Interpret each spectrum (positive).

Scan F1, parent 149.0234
strong (>30%): 149.0233 [C8H5O3+ precursor]
medium (5-30%): 121.0285 [C7H5O2+ (CO lost)] 105.0339 [C7H5O+ (CO2 lost)]
weak (<5%): 65.0394 [C5H5+ (C3O3 lost)] 121.0395 92.1041 121.1010 81.9776 82.9882 111.0449 84.8891 74.0254
ID: Ion formula C8H5O3+; adduct and structure open. RT 89 s. CE 30.

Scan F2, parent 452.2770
strong (>30%): 311.2579 [C19H35O3+] 92.1022
medium (5-30%): 162.0223 268.2151 263.0049 121.8318 104.1075 433.3106 388.7312 62.0609 [C2H8NO+] 196.1260 155.0671
ID: Level 3: LPE 16:1 | C21H42NO7P | [M+H]+. RT 90 s. CE 30.

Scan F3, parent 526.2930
strong (>30%): 209.1169 [C12H17O3+] 385.2735 135.0804 [C9H11O+] 251.1632 67.0551 [C5H7+] 91.0547 [C7H7+] 65.9663 441.8582
medium (5-30%): 331.0035 86.8772
ID: LPE 22:6, C27H44NO7P, [M+H]+; lysophosphatidylethanolamine by its class-specific fragments. RT 92 s. CE 30.

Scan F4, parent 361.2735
strong (>30%): 67.0550 [C5H7+] 93.0704 [C7H9+] 59.0610 290.7625 54.0291
ID: Ion formula C23H37O3+; adduct and structure open. RT 93 s. CE 30.
Candidates, with the chance of each: Drostanolone propionate, CCC(=O)OC1CCC2C3CCC4CC(=O)C(C)CC4(C)C3CCC12C as [M+H]+ 0.41 | Pimilprost, CCCCC(C)CC(O)C=CC1C(O)CC2CC(CCOCC(=O)OC)CC21 as [M+H-2H2O]+ 0.04 | something else 0.55

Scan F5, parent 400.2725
strong (>30%): 107.0706 [C4H11O3+]
medium (5-30%): 92.1047 85.0291 [C4H5O2+] 210.1948 299.2435 154.0958 304.9913 57.0707 [C4H9+]
ID: Ion formula C18H42NO6S+; adduct and structure open. This ion alone may not settle the call. RT 94 s. CE 30.

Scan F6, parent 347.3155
strong (>30%): 89.0603 57.0708 [C4H9+]
medium (5-30%): 71.0861 [C5H11+] 85.1016 [C6H13+] 92.1037 133.0856 151.0971 [C6H15O4+] 311.7271 174.9453
ID: Ion formula C20H43O4+; adduct and structure open. Likely class: Organooxygen compounds. May be an in-source fragment. RT 95 s. CE 30.

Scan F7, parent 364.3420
strong (>30%): 89.0603 151.0961 [C6H15O4+]
medium (5-30%): 71.0862 [C5H11+] 133.0861 57.0707 [C4H9+] 92.1043 85.1017 [C6H13+] 198.8997 254.3179 103.0768 67.9841 72.0154
ID: Likely formula C20H42O4 ([M+NH4]+, ion C20H46NO4+). Likely class: Organooxygen compounds. RT 95 s. CE 30.
Candidates for C20H42O4 [M+NH4]+, with the chance of each: 2-[2-(2-tetradecoxyethoxy)ethoxy]ethanol, CCCCCCCCCCCCCCOCCOCCOCCO 0.53 | something else 0.47

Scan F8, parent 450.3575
strong (>30%): 85.0290 [C4H5O2+] 450.3575 [C27H48NO4+ precursor]
medium (5-30%): 95.0859 [C7H11+] 81.0705 [C6H9+] 60.0816 [C3H10N+] 67.0550 [C5H7+] 92.1043 109.1013 [C8H13+] 83.0858 [C6H11+] 306.0493 123.1167 [C9H15+] 118.9311 154.1643 50.9422
ID: Ion formula C27H48NO4+; adduct and structure open. Likely class: Fatty Acyls. RT 97 s. CE 30.

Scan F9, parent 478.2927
strong (>30%): 209.1169 [C12H17O3+] 135.0804 [C9H11O+] 337.2734
medium (5-30%): 251.1643 [C15H23O3+] 62.0608 [C2H8NO+] 92.1024 81.0706 [C6H9+] 104.1071 95.0858 [C7H11+] 343.2852 [C20H39O4+]
ID: Fragments are those of a lysophosphatidylethanolamine. Mass fits LPE 18:2, C23H44NO7P, as [M+H]+. The chain is known only by its carbons and double bonds. RT 97 s. CE 30.

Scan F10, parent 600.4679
strong (>30%): 89.0603 [C4H9O2+] 133.0862 [C6H13O3+] 71.0864 [C5H11+] 216.9727 408.1946
ID: Polidocanol, CCCCCCCCCCCCOCCOCCOCCOCCOCCOCCOCCOCCOCCO or a close isomer (C30H62O10, [M+NH4]+). Likely class: Organooxygen compounds. RT 97 s. CE 30.
Candidates for C30H62O10 [M+NH4]+, with the chance of each: Polidocanol, CCCCCCCCCCCCOCCOCCOCCOCCOCCOCCOCCOCCOCCO 0.48 | CCCCCCCOCCOCCOCCOCCOCCOCCOCCOCCOCCOCCCCC 0.10 | CCCCCCOCCOCCOCCOCCOCCOCCOCCOCCOCCOCCCCCC 0.03 | something else 0.39

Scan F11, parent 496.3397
strong (>30%): 184.0732 [C5H15NO4P+]
medium (5-30%): 86.0969 [C5H12N+]
ID: Ion formula C24H51NO7P+; adduct and structure open. Likely class: Glycerophospholipids. RT 98 s. CE 30.

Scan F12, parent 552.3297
strong (>30%): 411.3104 [C24H43O5+]
medium (5-30%): 71.0498 [C4H7O+] 92.1046 99.0444 [C5H7O2+] 95.0860 [C7H11+] 71.0861 [C5H11+] 92.0991 532.5106 137.9132 52.9233
ID: Ion formula C26H51NO9P+; adduct and structure open. Likely class: Glycerophospholipids. RT 105 s. CE 30.

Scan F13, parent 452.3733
strong (>30%): 85.0290 [C4H5O2+] 452.3732 [C27H50NO4+ precursor]
medium (5-30%): 60.0816 [C3H10N+] 92.1008 92.1056 97.1017 [C7H13+] 83.0859 [C6H11+] 50.9743
ID: Ion formula C27H50NO4+; adduct and structure open. Likely class: Fatty Acyls. RT 108 s. CE 30.

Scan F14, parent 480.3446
strong (>30%): 104.1073 [C5H14NO+] 480.3452 [C24H51NO6P+ precursor] 339.2887 86.0971 [C5H12N+] 184.0728
medium (5-30%): 181.0264 [C5H10O5P+] 240.0987 124.9996 [C2H6O4P+] 92.1058 83.0862 [C6H11+] 92.1005 430.2516 276.0382 69.0707 [C5H9+] 59.0615 71.8911
ID: Likely formula C24H50NO6P ([M+H]+, ion C24H51NO6P+). Likely class: Glycerophospholipids. RT 108 s. CE 30.

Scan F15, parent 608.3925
strong (>30%): 467.3729 [C28H51O5+] 109.1014 [C8H13+]
medium (5-30%): 173.1174 [C9H17O3+] 184.0730 [C5H15NO4P+] 92.1048 312.7848 57.0705 [C4H9+]
ID: Ion formula C30H59NO9P+; adduct and structure open. RT 114 s. CE 30.

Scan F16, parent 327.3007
strong (>30%): 71.0611 [C3H7N2+] 89.0715 [C3H9N2O+] 282.2787 72.0452 [C3H6NO+]
medium (5-30%): 92.1029 71.0863 [C5H11+]
weak (<5%): 97.1019 308.1787 133.9417
ID: Likely formula C19H38N2O2 ([M+H]+, ion C19H39N2O2+). RT 115 s. CE 30.
Candidates for C19H38N2O2 [M+H]+, with the chance of each: CCCCCCCCCCCCCCCC(=O)NCCNC=O (in silico) 0.07 | N-(3-amino-3-oxopropyl)hexadecanamide, CCCCCCCCCCCCCCCC(=O)NCCC(N)=O 0.04 | something else 0.89

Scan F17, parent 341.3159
strong (>30%): 86.0607 [C4H8NO+] 103.0870 [C4H11N2O+] 85.0766 [C4H9N2+]
medium (5-30%): 282.2794 [C18H36NO+ (C2H5NO lost)] 281.2950 [C18H37N2+ (C2H4O2 lost)] 299.0626
weak (<5%): 341.3117 173.0946
ID: Likely formula C20H40N2O2 ([M+H]+, ion C20H41N2O2+). RT 117 s. CE 30.
Candidates for C20H40N2O2 [M+H]+, with the chance of each: CCCCCCCCCCCCCCCC(=O)NCCNC(C)=O (in silico) 0.20 | something else 0.80

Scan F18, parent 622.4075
strong (>30%): 184.0732 [C5H15NO4P+]
medium (5-30%): 104.1074 [C5H14NO+] 86.0970 [C5H12N+] 92.1051 92.0997
weak (<5%): 318.0034 499.4915 435.4632 93.1159 286.7283 331.2378
ID: Ion formula C31H61NO9P+; adduct and structure open. Likely class: Glycerophospholipids. RT 120 s. CE 30.

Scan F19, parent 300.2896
strong (>30%): 62.0608 [C2H8NO+] 92.1021
medium (5-30%): 202.1172 65.0202 59.9712
ID: [M+H]+ of NAE 16:0, C18H37NO2 (rule-based lipid annotation). RT 120 s. CE 30.

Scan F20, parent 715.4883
strong (>30%): 59.0612 [C2H7N2+]
ID: Ion formula C41H67N2O8+; adduct and structure open. This ion alone may not settle the call. RT 122 s. CE 30.

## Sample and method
Sample origin: Homo sapiens
Mass spectrometer: Thermo Q Exactive Orbitrap
Extract: MeOH:MeCN:H2O (5:3:2)
Method: lipidomics, positive mode
Material: cultured CD34+-derived reticulocytes
Study: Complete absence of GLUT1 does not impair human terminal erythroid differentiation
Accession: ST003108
